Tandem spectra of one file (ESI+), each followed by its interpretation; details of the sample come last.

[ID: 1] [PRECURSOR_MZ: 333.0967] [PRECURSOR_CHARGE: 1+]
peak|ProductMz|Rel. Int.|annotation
1|55.0187|49|C3H3O+
2|69.0343|48|C4H5O+
3|73.0291|31|
4|95.0133|51|C5H3O2+
5|97.0288|151|C5H5O2+
6|103.0546|293|C8H7+
7|121.0285|56|C7H5O2+
8|125.0235|73|C6H5O3+
9|131.0492|999|C9H7O+
10|132.0524|32|
11|137.0231|38|
12|141.0184|37|
13|149.0233|55|C8H5O3+
14|157.0647|32|
15|165.0182|92|C8H5O4+
16|167.0340|95|C8H7O4+
17|173.0596|54|C11H9O2+
18|181.0647|31|
19|183.0292|77|C8H7O5+
20|185.0444|50|C8H9O5+
21|185.0599|55|C12H9O2+
22|187.0238|79|C7H7O6+
23|193.0128|52|C9H5O5+
24|199.0752|43|C13H11O2+
25|211.0234|245|C9H7O6+
26|223.0754|34|
27|227.0703|83|C14H11O3+
28|229.0339|92|C9H9O7+
29|247.0442|47|
30|251.0697|76|C16H11O3+ (CH6O4 lost)
31|253.0853|36|
32|279.0652|82|C17H11O4+ (3 H2O lost)
33|297.0757|107|C17H13O5+ (2 H2O lost)
34|315.0858|122|C17H15O6+ (H2O lost)
35|333.0966|182|C17H17O7+ (precursor)
//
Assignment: Ion C17H17O7+, likely [M+H]+ of C17H16O7; structure open. (p = 0.94). Collision energy 27.5.

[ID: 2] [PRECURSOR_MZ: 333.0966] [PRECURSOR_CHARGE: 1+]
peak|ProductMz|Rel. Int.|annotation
1|69.0341|31|
2|85.0290|139|C4H5O2+
3|85.0654|177|C5H9O+
4|91.0546|38|
5|93.0340|45|C6H5O+
6|95.0498|38|
7|98.9846|118|
8|111.0444|35|
9|119.0493|83|C8H7O+
10|121.0286|217|C7H5O2+
11|145.0284|38|
12|147.0440|288|C9H7O2+
13|153.0544|32|
14|183.0802|42|C13H11O+
15|187.1079|34|
16|211.0753|38|
17|227.0701|101|C14H11O3+
18|239.0701|139|C15H11O3+ (C2H6O4 lost)
19|255.0652|190|C15H11O4+ (C2H6O3 lost)
20|256.0722|54|
21|257.0814|58|C15H13O4+ (C2H4O3 lost)
22|265.0490|52|C16H9O4+ (CH8O3 lost)
23|271.0963|58|C16H15O4+ (CH2O3 lost)
24|273.0757|74|C15H13O5+ (C2H4O2 lost)
25|301.0704|498|C16H13O6+ (CH4O lost)
26|315.0860|999|C17H15O6+ (H2O lost)
27|316.0898|49|
//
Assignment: Ion C17H17O7+, likely [M+H]+ of C17H16O7; structure open. (p = 0.92). Collision energy 27.5.
Chance of each structure for C17H16O7 [M+H]+: Spiroapplanatumine E, COC(=O)C1=CCCC(C(=O)O)C2(C1)Oc1ccc(O)cc1C2=O 6%; Spiroapplanatumine D, COC(=O)C1CCC=C(C(=O)O)CC12Oc1ccc(O)cc1C2=O 4%; other 90%

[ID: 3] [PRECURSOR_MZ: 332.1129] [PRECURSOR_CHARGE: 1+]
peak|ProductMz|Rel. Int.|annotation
1|56.0504|45|C3H6N+
2|72.0452|81|C3H6NO+
3|98.9846|79|
4|138.0185|105|C6H4NO3+
5|138.0551|35|
6|152.0341|61|C7H6NO3+
7|166.0135|79|C7H4NO4+
8|166.0499|85|C8H8NO3+
9|167.0213|321|C7H5NO4+•
10|168.0295|57|C7H6NO4+
11|170.0448|43|C7H8NO4+
12|185.0319|125|C7H7NO5+•
13|194.0448|452|C9H8NO4+
14|212.0553|999|C9H10NO5+
15|287.0782|46|
16|314.1973|32|
17|332.1126|564|C17H18NO6+ (precursor)
//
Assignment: Ion C17H18NO6+, likely [M+H]+ of C17H17NO6; structure open. (p = 0.95). Collision energy 27.5.

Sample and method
Study organism: Scutellaria barbata
Instrument: Q Exactive
Dataset: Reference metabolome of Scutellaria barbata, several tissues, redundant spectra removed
